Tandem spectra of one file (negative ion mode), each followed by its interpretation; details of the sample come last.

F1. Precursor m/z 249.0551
65.8903 3
65.9515 2
80.9643 100 HO3S- loss of C8H12N2O2
95.0957 2
124.0273 5
144.8558 2
159.8254 3
167.0822 10 C8H11N2O2- loss of H2O3S
249.0551 46 precursor
Annotation?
Likely formula C8H14N2O5S ([M-H]-, ion C8H13N2O5S-). Likely class: Carboxylic acids and derivatives. RT = 1.8 min Collision energy 57.
Candidates for C8H14N2O5S [M-H]-, with the chance of each: CC(C)C1NC(=O)C(CS(=O)(=O)O)NC1=O (in silico): 0.16; something else: 0.84

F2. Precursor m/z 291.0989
71.0128 6 C3H3O2-
83.0239 4 C3H3N2O-
98.0600 4 C5H8NO- loss of C9H7NO4
99.0190 4 C3H3N2O2- loss of C11H12O3
111.0190 5 C4H3N2O2- loss of C10H12O3
113.0347 8 C4H5N2O2- loss of C10H10O3
119.0494 25 C8H7O- loss of C6H8N2O4
124.0268 5
125.0350 22 C5H5N2O2- loss of C9H10O3
141.0668 11 C6H9N2O2- loss of C8H6O3
185.0553 13 C7H9N2O4- loss of C7H6O
219.0769 5 C11H11N2O3- loss of C3H4O2
247.1093 5 C13H15N2O3- loss of CO2
291.0984 100 precursor
What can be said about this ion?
The ion is C14H15N2O5-. Likely class: Carboxylic acids and derivatives. RT = 1.9 min Collision energy 57.

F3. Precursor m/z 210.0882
58.0288 7 C2H4NO- loss of C7H8N2O2
80.9640 4
96.0083 21 C4H2NO2- loss of C5H10N2O
98.0239 7 C4H4NO2- loss of C5H8N2O
113.0713 16 C5H9N2O- loss of C4H3NO2
123.0189 3 C5H3N2O2- loss of C4H9NO
149.0708 7 C8H9N2O- loss of CH3NO2
150.0554 4 C8H8NO2- loss of CH4N2O
151.0506 43 C7H7N2O2- loss of C2H5NO
165.0668 8 C8H9N2O2- loss of CH3NO
167.0448 2 C7H7N2O3- loss of C2H5N
167.0821 16 C8H11N2O2- loss of HNCO
192.0778 6 C9H10N3O2- loss of H2O
210.0882 100 precursor
Annotation?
The ion is C9H12N3O3-. Likely class: Carboxylic acids and derivatives. RT = 1.4 min Collision energy 57.

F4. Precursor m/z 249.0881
78.9179 24
81.9925 3
83.0240 4
84.0081 5 C3H2NO2- loss of C9H11NO2
99.0190 17 C3H3N2O2- loss of C9H10O2
110.0112 5
111.0191 10 C4H3N2O2- loss of C8H10O2
113.0349 46 C4H5N2O2- loss of C8H8O2
119.0495 28 C8H7O- loss of C4H6N2O3
143.0459 3
159.0556 3
219.0773 100 C11H11N2O3- loss of CH2O
249.0861 4 precursor
Which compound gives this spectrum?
The ion is C12H13N2O4-. RT = 1.3 min Collision energy 57.

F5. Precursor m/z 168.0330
79.9564 31
95.9514 7
96.9592 100 HO4S- loss of C4H9N
96.9801 2
132.9590 1
133.8967 1
168.0330 68 precursor
Best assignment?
The ion is C4H10NO4S-. Likely class: Organic sulfuric acids and derivatives. RT = 1.5 min Collision energy 57.

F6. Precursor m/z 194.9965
79.9564 4
80.9643 100 HO3S- loss of C5H6O3
130.9918 1
194.9965 49 precursor
What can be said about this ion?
Likely formula C5H8O6S ([M-H]-, ion C5H7O6S-). RT = 1.6 min Collision energy 57.
Candidates for C5H8O6S [M-H]-, with the chance of each: O=C(O)C(=O)CCCS(=O)(=O)O (in silico): 0.07; 2-oxo-4-sulfopentanoic acid, CC(CC(=O)C(=O)O)S(=O)(=O)O: 0.05; COC(=O)C(=O)CCS(=O)(=O)O (in silico): 0.03; something else: 0.85

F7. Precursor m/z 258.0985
84.0443 10 C4H6NO- loss of C7H10O5
128.0708 43 C6H10NO2- loss of C5H6O4
129.0557 6 C6H9O3- loss of C5H7NO3
170.1188 6 C9H16NO2- loss of C2O4
214.1081 100 C10H16NO4- loss of CO2
240.0865 6 C11H14NO5- loss of H2O
258.0976 47 precursor
Identity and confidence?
Tentative composition C11H16NO6-. RT = 1.3 min Collision energy 57.
Candidates for C11H17NO6 [M-H]-, with the chance of each: 2-(oxane-2-carbonylamino)pentanedioic acid, O=C(O)CCC(NC(=O)C1CCCCO1)C(=O)O: 0.05; O=C(O)CCC(C(=O)O)N1CCCCC1C(=O)O (in silico): 0.04; 2-[(2-methyloxolane-2-carbonyl)amino]pentanedioic acid, CC1(C(=O)NC(CCC(=O)O)C(=O)O)CCCO1: 0.04; something else: 0.87

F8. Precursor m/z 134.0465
65.0135 2 C3HN2- loss of C2H3N3
65.9787 1
68.0244 1
92.0189 1
92.0246 10 C4H2N3- loss of CH2N2
107.0355 33 C4H3N4- loss of HCN
134.0466 100 precursor
Which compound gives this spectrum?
Adenine, Nc1nc[nH]c2ncnc1-2; C5H5N5, [M-H]-. No standard was run. RT = 1.7 min Collision energy 57.
Candidates for C5H5N5 [M-H]-, with the chance of each: Adenine, Nc1nc[nH]c2ncnc1-2: 0.95; something else: 0.05

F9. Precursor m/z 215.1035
78.9176 11
84.0081 10 C3H2NO2- loss of C6H13NO2
88.0394 14 C3H6NO2- loss of C6H9NO2
104.9464 11
126.0190 15 C5H4NO3- loss of C4H11NO
130.0867 59 C6H12NO2- loss of C3H3NO2
134.8713 11
143.1183 100 C7H15N2O- loss of C2O3
203.8810 14
215.1028 83 precursor
Which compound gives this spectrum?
Likely formula C9H16N2O4 ([M-H]-, ion C9H15N2O4-). Likely class: Carboxylic acids and derivatives. RT = 1.3 min Collision energy 57.
Candidates for C9H16N2O4 [M-H]-, with the chance of each: 2-[(2-formamidoacetyl)amino]-4-methylpentanoic acid, CC(C)CC(NC(=O)CNC=O)C(=O)O: 0.20; CCC(C)C(NC(=O)CNC=O)C(=O)O (in silico): 0.14; 2-[(2-formamidoacetyl)-methylamino]-3-methylbutanoic acid, CC(C)C(C(=O)O)N(C)C(=O)CNC=O: 0.05; something else: 0.61

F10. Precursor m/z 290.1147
61.9874 73
84.0087 8 C3H2NO2-
97.0402 6 C4H5N2O- loss of C10H11NO3
99.0192 13 C3H3N2O2- loss of C11H13NO2
104.9397 6
113.0349 55 C4H5N2O2- loss of C10H11NO2
119.0496 14 C8H7O- loss of C6H9N3O3
125.0347 49 C5H5N2O2- loss of C9H11NO2
184.0724 65 C7H10N3O3- loss of C7H6O
219.0781 12
224.1816 6
227.1039 11
249.7812 6
290.1148 100 precursor
Annotation?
The ion is C14H16N3O4-. Likely class: Carboxylic acids and derivatives. RT = 1.9 min Collision energy 57.

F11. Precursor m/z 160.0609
88.0396 87 C3H6NO2- loss of C3H4O2
116.0705 25 C5H10NO2- loss of CO2
141.1209 13
160.0612 100 precursor
What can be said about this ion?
Likely formula C6H11NO4 ([M-H]-, ion C6H10NO4-). Likely class: Carboxylic acids and derivatives. RT = 1.6 min Collision energy 57.
Candidates for C6H11NO4 [M-H]-, with the chance of each: 3-(2-carboxyethylamino)propanoic acid, O=C(O)CCNCCC(=O)O: 0.36; 3-[carboxy(ethyl)amino]propanoic acid, CCN(CCC(=O)O)C(=O)O: 0.09; something else: 0.55

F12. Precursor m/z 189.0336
55.0827 8
68.9947 9
74.0239 67 C2H4NO2- loss of C4H5NOS
87.0078 17 C3H3O3- loss of C3H6N2S
99.0555 18 C4H7N2O- loss of C2H2O2S
100.9529 10
111.0556 18 C5H7N2O- loss of CH2O2S
118.0504 13 C4H8NO3- loss of C2HNS
119.0538 9
143.0457 59 C5H7N2O3- loss of CH2S
144.9586 13
155.0456 100 C6H7N2O3- loss of H2S
189.0338 15 precursor
Annotation?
Likely formula C6H10N2O3S ([M-H]-, ion C6H9N2O3S-). Likely class: Carboxylic acids and derivatives. RT = 1.5 min Collision energy 57.
Candidates for C6H10N2O3S [M-H]-, with the chance of each: 2-[[(4R)-1,3-thiazolidine-4-carbonyl]amino]acetic acid, O=C(O)CNC(=O)C1CSCN1 (in silico): 0.23; something else: 0.77

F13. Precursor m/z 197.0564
80.9642 9
82.0291 34 C4H4NO- loss of C4H5NO3
82.9601 43
109.0398 7 C5H5N2O- loss of C3H4O3
124.0273 10
125.0349 46 C5H5N2O2- loss of C3H4O2
125.0711 12 C6H9N2O- loss of C2O3
137.0353 15 C6H5N2O2- loss of C2H4O2
138.0430 11
141.1025 21
153.0663 100 C7H9N2O2- loss of CO2
191.1538 6
197.0561 47 precursor
Best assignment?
The ion is C8H9N2O4-. RT = 1.5 min Collision energy 57.

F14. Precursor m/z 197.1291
61.9875 10
80.9641 2
82.0289 22 C4H4NO- loss of C6H13NO
82.9601 14
82.9684 2
84.0445 2 C4H6NO- loss of C6H11NO
127.0513 1 C5H7N2O2- loss of C5H10
141.1027 16 C7H13N2O- loss of C3H4O
153.0657 2 C7H9N2O2- loss of C3H8
169.1338 2 C9H17N2O- loss of CO
197.1292 100 precursor
Identity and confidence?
The ion is C10H17N2O2-. Likely class: Carboxylic acids and derivatives. RT = 1.6 min Collision energy 57.

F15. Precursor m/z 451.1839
56.9552 45
94.0198 55
205.0560 52 C5H9N4O5-
225.0881 100 C10H13N2O4-
Best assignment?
The ion is C20H27N4O8-. Likely class: Carboxylic acids and derivatives. Another ion of the same compound would help confirm this. RT = 1.4 min Collision energy 57.

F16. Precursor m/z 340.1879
54.0207 3
68.9909 3
80.9161 4
82.0286 4 C4H4NO-
104.9447 4
116.0708 40 C5H10NO2-
130.0867 11 C6H12NO2-
180.1032 4 C10H14NO2- loss of C6H12N2O3
183.1133 4 C9H15N2O2- loss of C7H11NO3
185.1665 6
186.1927 3
223.1088 11 C11H15N2O3- loss of C5H11NO2
296.1997 4
340.1880 100 precursor
Identity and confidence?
The ion is C16H26N3O5-. RT = 1.3 min Collision energy 57.

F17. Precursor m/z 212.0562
59.0126 4
63.9614 3
64.9695 2
94.0289 2
96.0444 4 C5H6NO- loss of C4H4O4
107.0366 8
108.0446 50 C6H6NO- loss of C3H4O4
138.0555 3
150.0556 7 C8H8NO2- loss of CH2O3
152.0346 100 C7H6NO3- loss of C2H4O2
152.0719 2
182.0450 4
206.8125 2
212.0556 17 precursor
Identity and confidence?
The ion is C9H10NO5-. RT = 1.5 min Collision energy 57.

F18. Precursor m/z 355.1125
68.9949 73 CF3-
112.9629 3
112.9848 100 C2F3O2-
238.9532 3
241.1174 4
335.2700 3
What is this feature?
Likely formula C11H18N2O4 ([M+CF3COO]-, ion C13H18F3N2O6-). Likely class: Carboxylic acids and derivatives. Another ion of the same compound would help confirm this. RT = 1.6 min Collision energy 57.

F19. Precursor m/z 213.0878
84.0448 3
97.0399 9 C4H5N2O- loss of C5H8O3
98.0240 8 C4H4NO2- loss of C5H9NO2
111.0197 2
124.0763 6 C7H10NO- loss of C2H3NO3
126.0437 5
127.0508 3
151.0876 4 C8H11N2O- loss of CH2O3
152.0705 3
169.0978 100 C8H13N2O2- loss of CO2
213.0881 95 precursor
Best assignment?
Likely formula C9H14N2O4 ([M-H]-, ion C9H13N2O4-). RT = 1.7 min Collision energy 57.
Candidates for C9H14N2O4 [M-H]-, with the chance of each: Cairomycin A, CC(C)C1NC(=O)C(CC(=O)O)NC1=O: 0.36; 3-(5-ethyl-3,6-dioxopiperazin-2-yl)propanoic acid, CCC1NC(=O)C(CCC(=O)O)NC1=O: 0.04; CC1NC(=O)C(CCCC(=O)O)NC1=O (in silico): 0.03; something else: 0.57

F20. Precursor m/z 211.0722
70.0289 2
80.9644 9
92.9639 2
96.0444 3
138.0558 4 C7H8NO2- loss of C2H3NO2
149.0710 4 C8H9N2O- loss of CH2O3
167.0819 74 C8H11N2O2- loss of CO2
211.0722 100 precursor
Identity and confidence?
The ion is C9H11N2O4-. RT = 1.8 min Collision energy 57.

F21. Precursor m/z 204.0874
55.0179 11 C3H3O- loss of C5H11NO4
72.0082 100 C2H2NO2- loss of C6H12O3
80.9642 6
84.0751 3
87.0444 7 C4H7O2- loss of C4H7NO3
100.0398 4
122.0242 6 C6H4NO2- loss of C2H10O3
128.0343 19 C5H6NO3- loss of C3H8O2
128.0713 5 C6H10NO2- loss of C2H4O3
204.0876 6 precursor
What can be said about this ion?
The ion is C8H14NO5-. RT = 1.7 min Collision energy 57.

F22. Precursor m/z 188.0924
72.0445 8 C3H6NO- loss of C5H8O3
74.0236 4 C2H4NO2- loss of C6H10O2
86.0603 100 C4H8NO- loss of C4H6O3
99.9247 12
100.0393 16 C4H6NO2- loss of C4H8O2
112.0758 7 C6H10NO- loss of C2H4O3
114.0914 4 C6H12NO- loss of C2H2O3
116.0714 9 C5H10NO2- loss of C3H4O2
118.0500 21 C4H8NO3- loss of C4H6O
126.0552 13 C6H8NO2- loss of C2H6O2
144.0651 8 C6H10NO3- loss of C2H4O
144.1019 10 C7H14NO2- loss of CO2
170.0817 36 C8H12NO3- loss of H2O
188.0925 78 precursor
What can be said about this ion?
Likely formula C8H15NO4 ([M-H]-, ion C8H14NO4-). RT = 1.3 min Collision energy 57.
Candidates for C8H15NO4 [M-H]-, with the chance of each: 2 -(Butylamido)-4-hydroxybutanoic acid, CCCC(=O)NC(CCO)C(=O)O: 0.20; 4-hydroxy-2-(2-methylpropanoylamino)butanoic acid, CC(C)C(=O)NC(CCO)C(=O)O (in silico): 0.03; something else: 0.77

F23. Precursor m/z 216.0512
70.0651 7 C4H8N- loss of C4H2O6
75.0079 100 C2H3O3- loss of C6H7NO3
114.0553 28 C5H8NO2- loss of C3H2O4
130.0496 5 C5H8NO3- loss of C3H2O3
140.0343 18 C6H6NO3- loss of C2H4O3
148.0823 6
166.8163 5
What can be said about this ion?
Likely formula C8H11NO6 ([M-H]-, ion C8H10NO6-). Likely class: Carboxylic acids and derivatives. RT = 1.6 min Collision energy 57.
Candidates for C8H11NO6 [M-H]-, with the chance of each: O=C(O)COC(=O)N1CCCC1C(=O)O (in silico): 0.15; something else: 0.85

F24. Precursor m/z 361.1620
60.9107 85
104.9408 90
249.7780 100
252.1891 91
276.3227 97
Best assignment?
Unassigned. RT = 1.6 min Collision energy 57.

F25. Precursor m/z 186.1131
90.9562 8
115.0756 100 C6H11O2- loss of C3H5NO
118.0405 9
119.0949 9
124.1124 61 C8H14N- loss of CH2O3
127.0421 9
142.0871 11 C7H12NO2- loss of C2H4O
186.1133 64 precursor
What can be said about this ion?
Likely formula C9H17NO3 ([M-H]-, ion C9H16NO3-). RT = 1.8 min Collision energy 57.
Candidates for C9H17NO3 [M-H]-, with the chance of each: 4-methyl-2-(2-oxopropylamino)pentanoic acid, CC(=O)CNC(CC(C)C)C(=O)O: 0.50; 3-methyl-2-(2-oxopropylamino)pentanoic acid, CCC(C)C(NCC(C)=O)C(=O)O: 0.05; something else: 0.45

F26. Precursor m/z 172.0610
88.0394 100 C3H6NO2- loss of C4H4O2
99.9249 54
128.0712 42 C6H10NO2- loss of CO2
130.0864 21
172.0608 38 precursor
What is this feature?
Likely formula C7H11NO4 ([M-H]-, ion C7H10NO4-). RT = 1.6 min Collision energy 57.
Candidates for C7H11NO4 [M-H]-, with the chance of each: 2-(2-oxobutanoylamino)propanoic acid, CCC(=O)C(=O)NC(C)C(=O)O: 0.26; something else: 0.74

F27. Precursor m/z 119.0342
59.0129 100 C2H3O2- loss of C2H4O2
63.0237 6
73.0285 5 C3H5O2- loss of CH2O2
119.0339 11 precursor
What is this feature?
The ion is C4H7O4-. RT = 1.7 min Collision energy 57.

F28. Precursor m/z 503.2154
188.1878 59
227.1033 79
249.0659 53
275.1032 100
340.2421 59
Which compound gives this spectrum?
Unknown. RT = 1.9 min Collision energy 57.

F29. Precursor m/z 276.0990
63.9928 5
73.0396 6 C2H5N2O-
96.0084 7 C4H2NO2- loss of C9H12N2O2
98.0238 11 C4H4NO2- loss of C9H10N2O2
109.0392 7 C5H5N2O- loss of C8H9NO3
110.0239 14 C5H4NO2- loss of C8H10N2O2
111.0193 25 C4H3N2O2- loss of C9H11NO2
127.0501 9 C5H7N2O2- loss of C8H7NO2
152.0461 9 C6H6N3O2- loss of C7H8O2
153.0297 15 C6H5N2O3- loss of C7H9NO
170.0567 73 C6H8N3O3- loss of C7H6O
171.0410 7 C6H7N2O4- loss of C7H7N
206.7548 7
276.0990 100 precursor
Best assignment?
Likely formula C13H15N3O4 ([M-H]-, ion C13H14N3O4-). Likely class: Carboxylic acids and derivatives. RT = 1.7 min Collision energy 57.
Candidates for C13H15N3O4 [M-H]-, with the chance of each: NC(=O)CC1NC(=O)C(Cc2ccc(O)cc2)NC1=O (in silico): 0.18; O=C1CNC(=O)C(Cc2ccc(O)cc2)NC(=O)CN1 (in silico): 0.03; something else: 0.79

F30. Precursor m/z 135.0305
65.0135 17 C3HN2- loss of C2H2N2O
66.0086 5
68.8876 2
92.0245 100 C4H2N3- loss of HNCO
106.0276 2
135.0306 79 precursor
Annotation?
Likely formula C5H4N4O ([M-H]-, ion C5H3N4O-). Likely class: Imidazopyrimidines. RT = 1.7 min Collision energy 57.
Candidates for C5H4N4O [M-H]-, with the chance of each: Hypoxanthine, Oc1ncnc2nc[nH]c12: 0.26; Allopurinol, Oc1ncnc2n[nH]cc12: 0.16; 2-Hydroxypurine, O=c1ncc2[nH]cnc2[nH]1: 0.05; something else: 0.53

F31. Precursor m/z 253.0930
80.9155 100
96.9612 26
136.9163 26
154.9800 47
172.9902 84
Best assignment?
No confident match or formula. RT = 1.4 min Collision energy 57.

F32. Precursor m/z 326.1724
82.0286 6 C4H4NO-
84.0150 2
116.0708 52 C5H10NO2-
122.0966 3 C8H12N-
127.0504 4 C5H7N2O2- loss of C10H17NO3
155.0820 5 C7H11N2O2- loss of C8H13NO3
166.0865 5 C9H12NO2- loss of C6H12N2O3
171.1494 5 C9H19N2O- loss of C6H5NO4
183.1125 6 C9H15N2O2- loss of C6H9NO3
189.0820 2
209.0933 21 C10H13N2O3- loss of C5H11NO2
210.0771 2 C10H12NO4- loss of C5H12N2O
282.1818 6 C14H24N3O3- loss of CO2
326.1721 100 precursor
Best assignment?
The ion is C15H24N3O5-. RT = 1.6 min Collision energy 57.

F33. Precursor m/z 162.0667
67.0291 2
91.0292 4
118.0157 2
118.0402 100 C6H4N3- loss of C2H4O
118.0608 2
162.0667 55 precursor
What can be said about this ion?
Tentative composition C8H8N3O-. RT = 1.7 min Collision energy 57.

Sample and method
Mass spectrometer: Thermo Q Exactive HF hybrid Orbitrap
Preparation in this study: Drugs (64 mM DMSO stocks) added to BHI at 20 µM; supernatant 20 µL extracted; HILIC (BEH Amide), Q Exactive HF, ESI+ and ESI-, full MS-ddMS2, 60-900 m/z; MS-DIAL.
Treatment: Lidocaine
Medium: Brain Heart Infusion
Run type: medium control
Material: bacterial growth medium
Dose: 20 µM
Data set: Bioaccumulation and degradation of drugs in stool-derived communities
